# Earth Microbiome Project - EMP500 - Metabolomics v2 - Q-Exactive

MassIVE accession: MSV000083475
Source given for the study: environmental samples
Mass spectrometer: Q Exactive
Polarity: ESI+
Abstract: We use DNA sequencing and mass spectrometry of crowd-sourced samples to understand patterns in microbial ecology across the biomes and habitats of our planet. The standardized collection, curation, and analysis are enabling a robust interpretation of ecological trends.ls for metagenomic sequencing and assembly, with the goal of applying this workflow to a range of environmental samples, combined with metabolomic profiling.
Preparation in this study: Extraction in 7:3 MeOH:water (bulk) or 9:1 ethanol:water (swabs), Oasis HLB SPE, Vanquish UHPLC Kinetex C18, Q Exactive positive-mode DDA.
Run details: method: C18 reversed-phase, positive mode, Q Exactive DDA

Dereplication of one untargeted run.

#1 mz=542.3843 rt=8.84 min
69.0703=60 = C5H9+,81.0700=23 = C6H9+,85.0286=100 = C4H5O2+,95.0855=34 = C7H11+,123.1169=17 = C9H15+,137.1326=53 = C10H17+,163.0753=17 = C10H11O2+,181.0859=31 = C10H13O3+,195.1014=15 = C11H15O3+,197.0443=19 = C9H9O5+,247.0966=16 = C14H15O4+,253.1058=15,321.1700=32 = C18H25O5+,389.2319=19 = C23H33O5+ (loss of C10H19N)
Assignment: Tentative composition C33H52NO5+. (p = 0.80)

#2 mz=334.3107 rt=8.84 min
55.0548=7 = C4H7+,70.0655=10 = C4H8N+,72.0811=42 = C4H10N+,81.0701=3 = C6H9+,95.0857=3 = C7H11+,98.0601=52 = C5H8NO+,109.1013=2,140.1068=3 = C8H14NO+ (loss of C14H26),154.1227=4 = C9H16NO+ (loss of C13H24),168.1383=2 = C10H18NO+ (loss of C12H22),334.3105=100 = C22H40NO+ precursor
Assignment: Composition C22H40NO+; not identified further. Likely class: Pyrrolidines. (p = 1.00)

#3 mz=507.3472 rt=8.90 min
57.0704=13 = C4H9+,67.0546=4 = C5H7+,69.0703=10 = C5H9+,81.0701=34 = C6H9+,95.0856=45 = C7H11+,107.0856=6 = C8H11+,109.1013=6 = C8H13+,123.1169=4,135.1168=6,137.1326=45 = C10H17+,229.0863=5 = C14H13O3+,247.0968=100 = C14H15O4+,371.2221=13 = C23H31O4+ (loss of C10H16),507.3478=4 = C33H47O4+ precursor
Assignment: Tentative composition C33H47O4+. (p = 0.62)

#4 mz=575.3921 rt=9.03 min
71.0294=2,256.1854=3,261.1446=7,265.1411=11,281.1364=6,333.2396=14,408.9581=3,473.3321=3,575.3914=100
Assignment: Unknown.

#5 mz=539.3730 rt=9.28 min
57.0704=17 = C4H9+,69.0703=22 = C5H9+,81.0700=41 = C6H9+,95.0856=75 = C7H11+,107.0857=27 = C8H11+,109.1014=11 = C8H13+,123.1169=14 = C9H15+,125.0598=17 = C7H9O2+,135.1168=23,137.1325=100 = C10H17+,247.0958=10 = C14H15O4+,249.1123=15 = C14H17O4+,371.2219=55 = C23H31O4+ (loss of C11H20O),439.2861=10
Assignment: Tentative composition C34H51O5+. (p = 0.77)

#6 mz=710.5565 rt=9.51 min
56.0500=10 = C3H6N+,69.0701=11 = C5H9+,95.0855=10 = C7H11+,96.0807=8 = C6H10N+,119.0862=7 = C9H11+,133.1007=7,147.1170=7 = C11H15+,256.9556=8,259.2418=12 = C19H31+,272.2589=15 = C16H34NO2+,276.2689=100 = C19H34N+,368.3175=8,530.4960=13,703.6958=7
Assignment: Composition C41H76NO8+; not identified further. Likely class: Sphingolipids. (p = 0.93)

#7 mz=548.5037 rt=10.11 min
56.0500=18 = C3H6N+,69.0704=13 = C5H9+,79.0548=14 = C6H7+,81.0701=13 = C6H9+,95.0855=13 = C7H11+,96.0809=15 = C6H10N+,97.1011=11 = C7H13+,133.1012=14,147.1167=11 = C11H15+,259.2414=18 = C19H31+,272.2589=21 = C16H34NO2+,276.2687=100 = C19H34N+,294.2784=15 = C19H36NO+,530.4982=10
Assignment: Composition C35H66NO3+; not identified further. (p = 1.00)

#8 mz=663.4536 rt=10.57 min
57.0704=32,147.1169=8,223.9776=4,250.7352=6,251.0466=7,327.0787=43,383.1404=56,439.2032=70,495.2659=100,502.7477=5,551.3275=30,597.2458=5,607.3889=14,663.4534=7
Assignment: Not annotated.

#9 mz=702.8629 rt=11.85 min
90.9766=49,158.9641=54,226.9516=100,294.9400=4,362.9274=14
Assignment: Unknown.

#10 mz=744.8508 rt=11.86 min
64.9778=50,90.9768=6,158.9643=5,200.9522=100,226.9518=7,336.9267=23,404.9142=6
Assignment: No annotation.

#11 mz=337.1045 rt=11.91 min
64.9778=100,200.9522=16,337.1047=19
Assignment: Unassigned.

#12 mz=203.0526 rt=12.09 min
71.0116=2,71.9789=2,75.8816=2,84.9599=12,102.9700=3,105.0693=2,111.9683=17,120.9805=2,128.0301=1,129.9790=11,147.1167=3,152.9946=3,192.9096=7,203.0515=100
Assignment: Not annotated.

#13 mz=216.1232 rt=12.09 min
70.0654=6 = C4H8N+ (loss of C6H10O4),71.0494=7 = C4H7O+ (loss of C6H11NO3),81.0336=5 = C5H5O+ (loss of C5H13NO3),83.0492=2,84.9600=4,100.0756=3 = C5H10NO+ (loss of C5H8O3),111.0439=2,126.0913=38 = C7H12NO+ (loss of C3H6O3),129.0542=4 = C6H9O3+ (loss of C4H9NO),157.0257=14,198.1124=64 = C10H16NO3+ (loss of H2O),210.8969=4,210.9213=5,216.1231=100 = C10H18NO4+ precursor
Assignment: Composition C10H18NO4+; not identified further. (p = 1.00)

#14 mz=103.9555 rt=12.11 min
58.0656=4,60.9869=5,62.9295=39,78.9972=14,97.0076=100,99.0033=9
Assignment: Unassigned.

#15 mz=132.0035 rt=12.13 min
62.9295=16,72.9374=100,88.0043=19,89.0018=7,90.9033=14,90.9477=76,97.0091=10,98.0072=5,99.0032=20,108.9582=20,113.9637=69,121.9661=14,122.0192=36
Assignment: Unknown.

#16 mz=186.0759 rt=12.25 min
60.8895=5,73.0286=5 = C3H5O2+ (loss of C5H7NO2),79.9180=5,84.0444=8 = C4H6NO+ (loss of C4H6O3),85.0285=77 = C4H5O2+ (loss of C4H7NO2),98.0538=6,113.0466=7,114.0551=100 = C5H8NO2+ (loss of C3H4O2),126.0548=21 = C6H8NO2+ (loss of C2H4O2),126.0913=6,127.0385=6 = C6H7O3+ (loss of C2H5NO),142.8428=7,168.0652=6 = C8H10NO3+ (loss of H2O),186.0761=62 = C8H12NO4+ precursor
Assignment: Composition C8H12NO4+; not identified further. (p = 0.99)

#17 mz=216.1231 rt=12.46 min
70.0655=7 = C4H8N+ (loss of C6H10O4),71.0493=7 = C4H7O+ (loss of C6H11NO3),84.0807=3 = C5H10N+ (loss of C5H8O4),100.0755=2 = C5H10NO+ (loss of C5H8O3),110.0603=2,110.9206=2,126.0914=35 = C7H12NO+ (loss of C3H6O3),129.0551=3 = C6H9O3+ (loss of C4H9NO),129.1375=2,157.0261=9,198.1126=55 = C10H16NO3+ (loss of H2O),216.1231=100 = C10H18NO4+ precursor
Assignment: Composition C10H18NO4+; not identified further. (p = 1.00)
